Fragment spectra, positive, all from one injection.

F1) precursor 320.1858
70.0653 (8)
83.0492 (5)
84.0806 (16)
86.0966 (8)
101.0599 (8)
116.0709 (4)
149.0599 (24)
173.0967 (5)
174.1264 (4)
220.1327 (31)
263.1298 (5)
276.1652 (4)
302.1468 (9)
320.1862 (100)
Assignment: The ion is C18H26NO4+. Estimated probability 0.99. It comes off at 2.6 min.

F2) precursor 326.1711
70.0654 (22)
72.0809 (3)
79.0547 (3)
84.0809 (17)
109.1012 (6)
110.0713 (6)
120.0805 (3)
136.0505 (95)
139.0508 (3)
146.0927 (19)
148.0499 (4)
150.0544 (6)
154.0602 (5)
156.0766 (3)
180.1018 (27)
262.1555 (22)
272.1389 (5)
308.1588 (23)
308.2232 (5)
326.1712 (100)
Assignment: Likely formula C15H23N3O5 ([M+H]+, ion C15H24N3O5+). Estimated probability 0.81. It comes off at 2.5 min.
Candidates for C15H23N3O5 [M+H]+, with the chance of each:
  O=C(O)CCCCCCCC(=O)NC(Cc1cnc[nH]1)C(=O)O (in silico): 0.17
  something else: 0.83

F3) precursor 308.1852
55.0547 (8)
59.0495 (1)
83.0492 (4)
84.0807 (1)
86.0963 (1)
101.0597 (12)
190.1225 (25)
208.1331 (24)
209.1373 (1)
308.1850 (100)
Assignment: Best ion formula, uncertain: C17H26NO4+. Estimated probability 0.77. It comes off at 2.6 min.

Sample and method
Source: Mus musculus
Instrument: Q Exactive
Study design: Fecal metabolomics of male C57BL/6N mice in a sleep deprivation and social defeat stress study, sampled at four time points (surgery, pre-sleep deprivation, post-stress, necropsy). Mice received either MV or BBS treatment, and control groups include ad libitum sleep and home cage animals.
Sample metadata: method: C18 reverse phase, positive mode, Q Exactive; time: pre sleep deprivation; latitude and longitude as deposited: 42.06 N, 87.67 W; extract: methanol-water (1:1); strain: C57BL/6N; treatment: BBS (control); sleep: sleep deprivation; material: stool
Project: ONR Primary - Stool
